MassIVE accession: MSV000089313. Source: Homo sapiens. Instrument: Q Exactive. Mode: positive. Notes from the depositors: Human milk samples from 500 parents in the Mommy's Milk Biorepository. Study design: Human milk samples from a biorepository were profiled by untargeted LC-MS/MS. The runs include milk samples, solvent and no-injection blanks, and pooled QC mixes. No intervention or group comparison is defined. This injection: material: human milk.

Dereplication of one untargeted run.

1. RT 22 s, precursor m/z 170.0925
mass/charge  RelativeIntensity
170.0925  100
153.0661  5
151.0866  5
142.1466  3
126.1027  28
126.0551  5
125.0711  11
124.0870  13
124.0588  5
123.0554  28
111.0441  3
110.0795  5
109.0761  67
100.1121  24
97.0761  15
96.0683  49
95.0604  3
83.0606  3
Likely formula C7H11N3O2 ([M+H]+, ion C7H12N3O2+). Confidence 0.94.
Peaks: m/z 83.0606 C4H7N2+ (loss of C3H5NO2) | m/z 95.0604 C5H7N2+ (loss of C2H5NO2) | m/z 97.0761 C5H9N2+ (loss of C2H3NO2) | m/z 109.0761 C6H9N2+ (loss of CH3NO2) | m/z 111.0441 C6H7O2+ (loss of CH5N3) | m/z 123.0554 C6H7N2O+ (loss of CH5NO) | m/z 124.0870 C6H10N3+ (loss of CH2O2) | m/z 125.0711 C6H9N2O+ (loss of CH3NO) | m/z 126.0551 C6H8NO2+ (loss of CH4N2) | m/z 126.1027 C6H12N3+ (loss of CO2) | m/z 153.0661 C7H9N2O2+ (loss of NH3) | m/z 170.0925 C7H12N3O2+ (precursor)
Possible structures for C7H11N3O2 [M+H]+ (probability): 3-methylhistidine, Cn1cncc1CC(N)C(=O)O, p=0.48 | 1-Methyl-L-histidine, Cn1cnc(CC(N)C(=O)O)c1, p=0.08 | none of these, p=0.44

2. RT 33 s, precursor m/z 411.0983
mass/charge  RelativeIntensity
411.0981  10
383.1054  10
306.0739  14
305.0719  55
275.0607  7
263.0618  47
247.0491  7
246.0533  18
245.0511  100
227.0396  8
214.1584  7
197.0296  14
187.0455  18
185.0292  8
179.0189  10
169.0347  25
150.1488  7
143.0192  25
No annotation.

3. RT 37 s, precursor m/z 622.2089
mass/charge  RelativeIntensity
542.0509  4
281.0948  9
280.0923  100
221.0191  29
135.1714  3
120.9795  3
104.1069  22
Unknown.

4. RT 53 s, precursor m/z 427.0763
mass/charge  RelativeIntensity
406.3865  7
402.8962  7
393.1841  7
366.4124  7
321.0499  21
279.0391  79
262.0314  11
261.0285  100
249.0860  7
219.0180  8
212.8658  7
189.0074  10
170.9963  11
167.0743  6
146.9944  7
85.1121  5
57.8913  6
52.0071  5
No annotation.

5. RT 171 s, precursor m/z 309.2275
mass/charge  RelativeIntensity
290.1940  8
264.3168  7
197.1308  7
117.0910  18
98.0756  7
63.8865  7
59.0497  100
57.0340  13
Likely formula C15H32O6 ([M+H]+, ion C15H33O6+). Class: Organooxygen compounds. Confidence 0.98.
Peaks: m/z 57.0340 C3H5O+ | m/z 59.0497 C3H7O+ | m/z 117.0910 C6H13O2+
Possible structures for C15H32O6 [M+H]+ (probability): PPG (5), CC(O)COC(C)COC(C)COC(C)COC(C)CO, p=0.28 | CC(O)COCC(C)OC(C)COCC(C)OC(C)CO, p=0.08 | CC(O)COC(C)COCC(C)OCC(C)OCC(C)O, p=0.04 | OCCCOCCCOCCCOCCCOCCCO, p=0.03 | none of these, p=0.57

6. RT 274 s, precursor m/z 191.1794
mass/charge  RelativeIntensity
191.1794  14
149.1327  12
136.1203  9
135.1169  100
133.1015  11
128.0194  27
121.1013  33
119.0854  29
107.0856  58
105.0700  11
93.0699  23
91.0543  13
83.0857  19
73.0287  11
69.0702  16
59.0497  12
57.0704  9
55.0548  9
Composition C14H23+; not identified further. Possibly formed in the source. Confidence 0.99.
Peaks: m/z 55.0548 C4H7+ | m/z 57.0704 C4H9+ | m/z 69.0702 C5H9+ | m/z 83.0857 C6H11+ | m/z 91.0543 C7H7+ | m/z 93.0699 C7H9+ (loss of C7H14) | m/z 105.0700 C8H9+ (loss of C6H14) | m/z 107.0856 C8H11+ (loss of C6H12) | m/z 119.0854 C9H11+ (loss of C5H12) | m/z 121.1013 C9H13+ (loss of C5H10) | m/z 133.1015 C10H13+ (loss of C4H10) | m/z 135.1169 C10H15+ (loss of C4H8) | m/z 149.1327 C11H17+ (loss of C3H6) | m/z 191.1794 C14H23+ (precursor)

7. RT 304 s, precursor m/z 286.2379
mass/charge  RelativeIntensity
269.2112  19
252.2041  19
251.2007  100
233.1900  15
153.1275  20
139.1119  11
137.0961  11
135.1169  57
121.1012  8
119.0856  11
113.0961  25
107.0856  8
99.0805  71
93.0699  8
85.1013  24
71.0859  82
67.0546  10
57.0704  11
Composition C16H32NO3+; not identified further. Confidence 1.00.
Peaks: m/z 57.0704 C4H9+ | m/z 67.0546 C5H7+ | m/z 71.0859 C5H11+ | m/z 85.1013 C6H13+ | m/z 93.0699 C7H9+ | m/z 99.0805 C6H11O+ | m/z 107.0856 C8H11+ | m/z 113.0961 C7H13O+ | m/z 119.0856 C9H11+ | m/z 121.1012 C9H13+ | m/z 135.1169 C10H15+ | m/z 137.0961 C9H13O+ | m/z 139.1119 C9H15O+ | m/z 153.1275 C10H17O+ | m/z 233.1900 C16H25O+ (loss of 2 H2O + NH3) | m/z 251.2007 C16H27O2+ (loss of H2O + NH3) | m/z 269.2112 C16H29O3+ (loss of NH3)

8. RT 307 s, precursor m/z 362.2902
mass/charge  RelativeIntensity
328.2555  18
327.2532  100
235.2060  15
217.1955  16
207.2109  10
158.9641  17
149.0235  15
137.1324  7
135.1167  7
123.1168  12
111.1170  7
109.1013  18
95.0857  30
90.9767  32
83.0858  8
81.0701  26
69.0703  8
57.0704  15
Likely formula C19H36O5 ([M+NH4]+, ion C19H40NO5+). Confidence 0.97.
Peaks: m/z 57.0704 C4H9+ | m/z 69.0703 C5H9+ | m/z 81.0701 C6H9+ | m/z 83.0858 C6H11+ | m/z 95.0857 C7H11+ | m/z 109.1013 C8H13+ | m/z 111.1170 C8H15+ | m/z 123.1168 C9H15+ | m/z 135.1167 C10H15+ | m/z 137.1324 C10H17+ | m/z 217.1955 C16H25+ | m/z 235.2060 C16H27O+ | m/z 327.2532 C19H35O4+ (loss of H2O + NH3)

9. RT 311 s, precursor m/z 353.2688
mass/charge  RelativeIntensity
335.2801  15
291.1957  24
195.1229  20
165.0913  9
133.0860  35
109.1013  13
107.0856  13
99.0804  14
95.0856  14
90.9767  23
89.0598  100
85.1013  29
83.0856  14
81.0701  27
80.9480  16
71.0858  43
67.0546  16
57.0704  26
Likely formula C21H36O4 ([M+H]+, ion C21H37O4+). Confidence 0.91.
Peaks: m/z 57.0704 C4H9+ | m/z 67.0546 C5H7+ | m/z 71.0858 C5H11+ | m/z 81.0701 C6H9+ | m/z 83.0856 C6H11+ | m/z 85.1013 C6H13+ | m/z 95.0856 C7H11+ | m/z 99.0804 C6H11O+ | m/z 107.0856 C8H11+ | m/z 109.1013 C8H13+ | m/z 165.0913 C10H13O2+ | m/z 291.1957 C18H27O3+ (loss of C3H10O)

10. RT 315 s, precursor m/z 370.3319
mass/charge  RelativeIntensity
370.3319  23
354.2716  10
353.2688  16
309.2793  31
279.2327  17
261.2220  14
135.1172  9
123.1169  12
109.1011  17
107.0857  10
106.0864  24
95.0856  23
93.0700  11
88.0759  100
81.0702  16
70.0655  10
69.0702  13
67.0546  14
Likely formula C22H43NO3 ([M+H]+, ion C22H44NO3+). Confidence 0.96.
Peaks: m/z 67.0546 C5H7+ | m/z 69.0702 C5H9+ | m/z 70.0655 C4H8N+ | m/z 81.0702 C6H9+ | m/z 88.0759 C4H10NO+ | m/z 93.0700 C7H9+ | m/z 95.0856 C7H11+ | m/z 106.0864 C4H12NO2+ | m/z 107.0857 C8H11+ | m/z 109.1011 C8H13+ | m/z 123.1169 C9H15+ | m/z 135.1172 C10H15+ | m/z 309.2793 C20H37O2+ (loss of C2H7NO) | m/z 370.3319 C22H44NO3+ (precursor)

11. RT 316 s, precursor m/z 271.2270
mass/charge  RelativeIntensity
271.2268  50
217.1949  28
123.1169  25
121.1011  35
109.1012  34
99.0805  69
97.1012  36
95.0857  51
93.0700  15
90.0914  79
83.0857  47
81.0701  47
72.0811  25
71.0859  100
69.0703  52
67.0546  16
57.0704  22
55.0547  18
Composition C16H31O3+; not identified further. Confidence 0.99.
Peaks: m/z 55.0547 C4H7+ | m/z 57.0704 C4H9+ | m/z 67.0546 C5H7+ | m/z 69.0703 C5H9+ | m/z 71.0859 C5H11+ | m/z 81.0701 C6H9+ | m/z 83.0857 C6H11+ | m/z 93.0700 C7H9+ | m/z 95.0857 C7H11+ | m/z 97.1012 C7H13+ | m/z 99.0805 C6H11O+ | m/z 109.1012 C8H13+ | m/z 121.1011 C9H13+ | m/z 123.1169 C9H15+ | m/z 217.1949 C16H25+ (loss of 3 H2O) | m/z 271.2268 C16H31O3+ (precursor)

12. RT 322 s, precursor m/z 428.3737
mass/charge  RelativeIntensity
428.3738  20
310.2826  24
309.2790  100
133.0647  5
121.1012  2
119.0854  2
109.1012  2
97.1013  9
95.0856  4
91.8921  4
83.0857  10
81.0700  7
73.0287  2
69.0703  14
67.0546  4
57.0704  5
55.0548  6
Composition C25H50NO4+; not identified further. Confidence 0.99.
Peaks: m/z 55.0548 C4H7+ | m/z 57.0704 C4H9+ | m/z 67.0546 C5H7+ | m/z 69.0703 C5H9+ | m/z 81.0700 C6H9+ | m/z 83.0857 C6H11+ | m/z 95.0856 C7H11+ | m/z 97.1013 C7H13+ | m/z 133.0647 C9H9O+ | m/z 309.2790 C20H37O2+ | m/z 428.3738 C25H50NO4+ (precursor)
Possible structures for C25H50NO4 [M]+ (probability): CCCCCCCCC=CCCCCCCCC(=O)OCC[N+](C)(CCO)CCO, p=0.21 | CCCCCCCCC=CCCCCCCCC(=O)OCC[N+](C)(C)CC(O)CO, p=0.04 | none of these, p=0.75

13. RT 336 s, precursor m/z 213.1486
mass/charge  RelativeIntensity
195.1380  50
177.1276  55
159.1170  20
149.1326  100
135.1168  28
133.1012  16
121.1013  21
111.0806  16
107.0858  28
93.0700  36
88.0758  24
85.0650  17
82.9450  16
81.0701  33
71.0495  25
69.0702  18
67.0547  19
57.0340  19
Composition C12H21O3+; not identified further. Confidence 1.00.
Peaks: m/z 57.0340 C3H5O+ | m/z 67.0547 C5H7+ | m/z 69.0702 C5H9+ | m/z 71.0495 C4H7O+ | m/z 81.0701 C6H9+ | m/z 85.0650 C5H9O+ | m/z 93.0700 C7H9+ | m/z 107.0858 C8H11+ | m/z 111.0806 C7H11O+ | m/z 121.1013 C9H13+ (loss of C3H8O3) | m/z 133.1012 C10H13+ (loss of C2H8O3) | m/z 135.1168 C10H15+ (loss of C2H6O3) | m/z 149.1326 C11H17+ (loss of CH2O2 + H2O) | m/z 159.1170 C12H15+ (loss of 3 H2O) | m/z 177.1276 C12H17O+ (loss of 2 H2O) | m/z 195.1380 C12H19O2+ (loss of H2O)

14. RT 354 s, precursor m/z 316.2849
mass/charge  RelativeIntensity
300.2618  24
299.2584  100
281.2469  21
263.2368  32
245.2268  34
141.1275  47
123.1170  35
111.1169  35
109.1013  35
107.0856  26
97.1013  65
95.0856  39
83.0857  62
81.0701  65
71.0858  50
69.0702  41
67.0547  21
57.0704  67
Likely formula C18H34O3 ([M+NH4]+, ion C18H38NO3+). Class: Fatty Acyls. Confidence 0.98.
Peaks: m/z 57.0704 C4H9+ | m/z 67.0547 C5H7+ | m/z 69.0702 C5H9+ | m/z 71.0858 C5H11+ | m/z 81.0701 C6H9+ | m/z 83.0857 C6H11+ | m/z 95.0856 C7H11+ | m/z 97.1013 C7H13+ | m/z 107.0856 C8H11+ | m/z 109.1013 C8H13+ | m/z 111.1169 C8H15+ | m/z 123.1170 C9H15+ | m/z 141.1275 C9H17O+ | m/z 245.2268 C18H29+ (loss of H9NO3) | m/z 263.2368 C18H31O+ (loss of 2 H2O + NH3) | m/z 281.2469 C18H33O2+ (loss of H2O + NH3) | m/z 299.2584 C18H35O3+ (loss of NH3)
Possible structures for C18H34O3 [M+NH4]+ (probability): 10-Oxooctadecanoic acid, CCCCCCCCC(=O)CCCCCCCCC(=O)O, p=0.30 | FA 18:1+1O, CCCCCCCCC1OC1CCCCCCCC(=O)O, p=0.11 | none of these, p=0.59

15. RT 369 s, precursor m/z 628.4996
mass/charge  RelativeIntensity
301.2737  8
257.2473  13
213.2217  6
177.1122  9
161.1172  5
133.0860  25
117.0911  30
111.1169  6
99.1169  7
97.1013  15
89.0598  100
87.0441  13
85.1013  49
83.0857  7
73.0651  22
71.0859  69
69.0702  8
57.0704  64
Likely formula C32H66O10 ([M+NH4]+, ion C32H70NO10+). Class: Organooxygen compounds. Confidence 0.93.
Peaks: m/z 57.0704 C4H9+ | m/z 69.0702 C5H9+ | m/z 71.0859 C5H11+ | m/z 73.0651 C4H9O+ | m/z 83.0857 C6H11+ | m/z 85.1013 C6H13+ | m/z 87.0441 C4H7O2+ | m/z 89.0598 C4H9O2+ | m/z 97.1013 C7H13+ | m/z 99.1169 C7H15+ | m/z 111.1169 C8H15+ | m/z 117.0911 C6H13O2+ | m/z 133.0860 C6H13O3+ | m/z 161.1172 C8H17O3+ | m/z 177.1122 C8H17O4+ | m/z 213.2217 C14H29O+ | m/z 257.2473 C16H33O2+ | m/z 301.2737 C18H37O3+
Possible structures for C32H66O10 [M+NH4]+ (probability): CCCCCCCCCCOCC(C)OCC(C)OCC(C)OCC(C)OCCOCCOCCOCCOCCO (in silico), p=0.17 | none of these, p=0.83

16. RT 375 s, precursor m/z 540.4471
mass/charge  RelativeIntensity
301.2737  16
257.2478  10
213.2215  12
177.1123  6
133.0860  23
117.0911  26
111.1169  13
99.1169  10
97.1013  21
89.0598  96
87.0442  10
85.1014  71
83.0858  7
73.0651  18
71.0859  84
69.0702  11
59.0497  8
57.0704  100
Likely formula C28H58O8 ([M+NH4]+, ion C28H62NO8+). Class: Organooxygen compounds. Confidence 0.95.
Peaks: m/z 57.0704 C4H9+ | m/z 59.0497 C3H7O+ | m/z 69.0702 C5H9+ | m/z 71.0859 C5H11+ | m/z 73.0651 C4H9O+ | m/z 83.0858 C6H11+ | m/z 85.1014 C6H13+ | m/z 87.0442 C4H7O2+ | m/z 97.1013 C7H13+ | m/z 99.1169 C7H15+ | m/z 111.1169 C8H15+ | m/z 117.0911 C6H13O2+ | m/z 213.2215 C14H29O+ | m/z 257.2478 C16H33O2+
Possible structures for C28H58O8 [M+NH4]+ (probability): CCCCCCCCCCCCCCOCCOCCOCCOCCOCCOCCOCCO, p=0.48 | none of these, p=0.52

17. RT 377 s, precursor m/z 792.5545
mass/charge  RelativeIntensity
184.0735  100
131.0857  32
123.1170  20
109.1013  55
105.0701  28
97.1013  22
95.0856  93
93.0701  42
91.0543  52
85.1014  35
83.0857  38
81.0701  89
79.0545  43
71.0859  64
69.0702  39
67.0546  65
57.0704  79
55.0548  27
Composition C45H79NO8P+; not identified further. Class: Glycerophospholipids. Confidence 0.99.
Peaks: m/z 55.0548 C4H7+ | m/z 57.0704 C4H9+ | m/z 67.0546 C5H7+ | m/z 69.0702 C5H9+ | m/z 71.0859 C5H11+ | m/z 79.0545 C6H7+ | m/z 81.0701 C6H9+ | m/z 83.0857 C6H11+ | m/z 85.1014 C6H13+ | m/z 91.0543 C7H7+ | m/z 93.0701 C7H9+ | m/z 95.0856 C7H11+ | m/z 97.1013 C7H13+ | m/z 105.0701 C8H9+ | m/z 109.1013 C8H13+ | m/z 123.1170 C9H15+ | m/z 131.0857 C10H11+ | m/z 184.0735 C5H15NO4P+

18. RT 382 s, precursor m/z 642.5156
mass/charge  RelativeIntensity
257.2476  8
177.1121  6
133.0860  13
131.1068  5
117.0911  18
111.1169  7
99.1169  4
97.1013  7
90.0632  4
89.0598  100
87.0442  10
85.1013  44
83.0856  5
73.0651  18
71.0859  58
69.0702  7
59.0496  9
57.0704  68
Likely formula C33H68O10 ([M+NH4]+, ion C33H72NO10+). Class: Organooxygen compounds. Confidence 0.96.
Peaks: m/z 57.0704 C4H9+ | m/z 59.0496 C3H7O+ | m/z 69.0702 C5H9+ | m/z 71.0859 C5H11+ | m/z 73.0651 C4H9O+ | m/z 83.0856 C6H11+ | m/z 85.1013 C6H13+ | m/z 87.0442 C4H7O2+ | m/z 89.0598 C4H9O2+ | m/z 97.1013 C7H13+ | m/z 99.1169 C7H15+ | m/z 111.1169 C8H15+ | m/z 117.0911 C6H13O2+ | m/z 131.1068 C7H15O2+ | m/z 133.0860 C6H13O3+ | m/z 177.1121 C8H17O4+ | m/z 257.2476 C16H33O2+
Possible structures for C33H68O10 [M+NH4]+ (probability): CCCCCCCCCCCCCCCOCCOCCOCCOCCOCCOCCOCCOCCOCCO, p=0.30 | none of these, p=0.70

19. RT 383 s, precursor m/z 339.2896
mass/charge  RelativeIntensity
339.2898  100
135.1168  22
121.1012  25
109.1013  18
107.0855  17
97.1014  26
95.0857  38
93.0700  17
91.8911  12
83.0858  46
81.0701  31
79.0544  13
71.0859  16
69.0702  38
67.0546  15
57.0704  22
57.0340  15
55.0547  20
Composition C21H39O3+; not identified further. Class: Glycerolipids. Possibly formed in the source. Confidence 1.00.
Peaks: m/z 55.0547 C4H7+ | m/z 57.0340 C3H5O+ | m/z 57.0704 C4H9+ | m/z 67.0546 C5H7+ | m/z 69.0702 C5H9+ | m/z 71.0859 C5H11+ | m/z 79.0544 C6H7+ | m/z 81.0701 C6H9+ | m/z 83.0858 C6H11+ | m/z 93.0700 C7H9+ | m/z 95.0857 C7H11+ | m/z 97.1014 C7H13+ | m/z 107.0855 C8H11+ | m/z 109.1013 C8H13+ | m/z 121.1012 C9H13+ | m/z 135.1168 C10H15+ | m/z 339.2898 C21H39O3+ (precursor)

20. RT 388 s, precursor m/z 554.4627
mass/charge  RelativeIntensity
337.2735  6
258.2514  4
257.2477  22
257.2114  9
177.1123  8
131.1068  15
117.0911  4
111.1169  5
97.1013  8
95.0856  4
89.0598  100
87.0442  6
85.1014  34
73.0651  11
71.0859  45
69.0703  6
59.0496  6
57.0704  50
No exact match. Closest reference: Polidocanol, CCCCCCCCCCCCOCCOCCOCCOCCOCCOCCOCCOCCOCCO ([M+NH4]+ 600.4681), shifted by -46.0055 (-CH2O2). So [M+NH4]+ of C29H60O8. Treat the relationship as a lead only.
Peaks: m/z 57.0704 C4H9+ | m/z 69.0703 C5H9+ | m/z 71.0859 C5H11+ | m/z 73.0651 C4H9O+ | m/z 85.1014 C6H13+ | m/z 87.0442 C4H7O2+ | m/z 97.1013 C7H13+ | m/z 111.1169 C8H15+ | m/z 117.0911 C6H13O2+ | m/z 131.1068 C7H15O2+ | m/z 257.2477 C16H33O2+

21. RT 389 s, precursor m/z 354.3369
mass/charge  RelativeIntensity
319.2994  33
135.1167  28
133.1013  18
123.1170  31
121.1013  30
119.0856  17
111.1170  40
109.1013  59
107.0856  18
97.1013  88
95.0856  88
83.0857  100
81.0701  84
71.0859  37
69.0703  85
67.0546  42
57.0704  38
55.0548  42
Composition C22H44NO2+; not identified further. Confidence 1.00.
Peaks: m/z 55.0548 C4H7+ | m/z 57.0704 C4H9+ | m/z 67.0546 C5H7+ | m/z 69.0703 C5H9+ | m/z 71.0859 C5H11+ | m/z 81.0701 C6H9+ | m/z 83.0857 C6H11+ | m/z 95.0856 C7H11+ | m/z 97.1013 C7H13+ | m/z 107.0856 C8H11+ | m/z 109.1013 C8H13+ | m/z 111.1170 C8H15+ | m/z 119.0856 C9H11+ | m/z 121.1013 C9H13+ | m/z 123.1170 C9H15+ | m/z 133.1013 C10H13+ | m/z 135.1167 C10H15+ | m/z 319.2994 C22H39O+ (loss of H2O + NH3)

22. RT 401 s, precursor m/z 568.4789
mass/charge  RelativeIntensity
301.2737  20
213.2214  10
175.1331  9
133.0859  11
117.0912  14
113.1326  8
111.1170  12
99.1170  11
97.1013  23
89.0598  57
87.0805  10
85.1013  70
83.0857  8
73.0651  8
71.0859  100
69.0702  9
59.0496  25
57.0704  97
Likely formula C30H62O8 ([M+NH4]+, ion C30H66NO8+). Class: Organooxygen compounds. Confidence 0.99.
Peaks: m/z 57.0704 C4H9+ | m/z 59.0496 C3H7O+ | m/z 69.0702 C5H9+ | m/z 71.0859 C5H11+ | m/z 73.0651 C4H9O+ | m/z 83.0857 C6H11+ | m/z 85.1013 C6H13+ | m/z 87.0805 C5H11O+ | m/z 97.1013 C7H13+ | m/z 99.1170 C7H15+ | m/z 111.1170 C8H15+ | m/z 113.1326 C8H17+ | m/z 117.0912 C6H13O2+ | m/z 175.1331 C9H19O3+ | m/z 213.2214 C14H29O+ | m/z 301.2737 C18H37O3+

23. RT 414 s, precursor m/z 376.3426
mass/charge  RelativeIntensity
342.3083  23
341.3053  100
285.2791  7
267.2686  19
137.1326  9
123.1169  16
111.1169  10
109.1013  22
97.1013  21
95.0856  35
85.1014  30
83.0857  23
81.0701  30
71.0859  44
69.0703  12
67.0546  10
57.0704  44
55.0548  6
C21H42O4, [M+NH4]+: MG 18:0 or an isomer (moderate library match). Belongs to monoacylglycerol.
Peaks: m/z 71.0859 C5H11+ | m/z 81.0701 C6H9+ | m/z 83.0857 C6H11+ | m/z 85.1014 C6H13+ | m/z 95.0856 C7H11+ | m/z 97.1013 C7H13+ | m/z 109.1013 C8H13+ | m/z 111.1169 C8H15+ | m/z 123.1169 C9H15+ | m/z 137.1326 C10H17+ | m/z 267.2686 C18H35O+ | m/z 285.2791 C18H37O2+ (loss of C3H9NO2) | m/z 341.3053 C21H41O3+ (loss of H2O + NH3)

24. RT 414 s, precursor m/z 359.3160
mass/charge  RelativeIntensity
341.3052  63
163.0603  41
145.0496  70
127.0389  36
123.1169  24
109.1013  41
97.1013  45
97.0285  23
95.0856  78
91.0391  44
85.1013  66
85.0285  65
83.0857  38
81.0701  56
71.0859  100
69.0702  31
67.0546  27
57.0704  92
C21H42O4, [M+H]+: MG 18:0 or an isomer (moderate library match). (monoacylglycerol).
Peaks: m/z 57.0704 C4H9+ | m/z 67.0546 C5H7+ | m/z 69.0702 C5H9+ | m/z 71.0859 C5H11+ | m/z 81.0701 C6H9+ | m/z 83.0857 C6H11+ | m/z 85.1013 C6H13+ | m/z 95.0856 C7H11+ | m/z 97.1013 C7H13+ | m/z 109.1013 C8H13+ | m/z 123.1169 C9H15+ | m/z 341.3052 C21H41O3+ (loss of H2O)

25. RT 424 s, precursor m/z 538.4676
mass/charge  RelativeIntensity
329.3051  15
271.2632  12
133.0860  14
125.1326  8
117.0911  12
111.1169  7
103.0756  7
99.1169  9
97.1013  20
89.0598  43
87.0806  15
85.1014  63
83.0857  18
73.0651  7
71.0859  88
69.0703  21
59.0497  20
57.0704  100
Likely formula C29H60O7 ([M+NH4]+, ion C29H64NO7+). Class: Organooxygen compounds. Confidence 0.90.
Peaks: m/z 57.0704 C4H9+ | m/z 59.0497 C3H7O+ | m/z 69.0703 C5H9+ | m/z 71.0859 C5H11+ | m/z 73.0651 C4H9O+ | m/z 83.0857 C6H11+ | m/z 85.1014 C6H13+ | m/z 87.0806 C5H11O+ | m/z 97.1013 C7H13+ | m/z 99.1169 C7H15+ | m/z 103.0756 C5H11O2+ | m/z 111.1169 C8H15+ | m/z 117.0911 C6H13O2+ | m/z 125.1326 C9H17+ | m/z 271.2632 C17H35O2+

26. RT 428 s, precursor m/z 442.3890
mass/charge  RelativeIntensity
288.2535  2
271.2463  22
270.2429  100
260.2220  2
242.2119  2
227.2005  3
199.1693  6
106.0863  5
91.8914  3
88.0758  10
Likely formula C26H51NO4 ([M+H]+, ion C26H52NO4+). Class: Fatty Acyls. Confidence 0.98.
Peaks: m/z 88.0758 C4H10NO+ | m/z 106.0863 C4H12NO2+ | m/z 199.1693 C12H23O2+ | m/z 270.2429 C16H32NO2+
Possible structures for C26H51NO4 [M+H]+ (probability): CCCCCCCCCCCC(=O)N(CCO)CCOC(=O)CCCCCCCCC (in silico), p=0.18 | none of these, p=0.82

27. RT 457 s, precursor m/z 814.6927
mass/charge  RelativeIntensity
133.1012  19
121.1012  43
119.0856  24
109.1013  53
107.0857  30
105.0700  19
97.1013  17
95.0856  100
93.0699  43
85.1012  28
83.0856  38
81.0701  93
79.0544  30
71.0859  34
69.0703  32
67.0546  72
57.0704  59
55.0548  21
Composition C49H93NNaO6+; not identified further. Another ion of the same compound would help confirm this. Confidence 0.94.
Peaks: m/z 55.0548 C4H7+ | m/z 57.0704 C4H9+ | m/z 67.0546 C5H7+ | m/z 69.0703 C5H9+ | m/z 71.0859 C5H11+ | m/z 79.0544 C6H7+ | m/z 81.0701 C6H9+ | m/z 83.0856 C6H11+ | m/z 85.1012 C6H13+ | m/z 93.0699 C7H9+ | m/z 95.0856 C7H11+ | m/z 97.1013 C7H13+ | m/z 105.0700 C8H9+ | m/z 107.0857 C8H11+ | m/z 109.1013 C8H13+ | m/z 119.0856 C9H11+ | m/z 121.1012 C9H13+ | m/z 133.1012 C10H13+
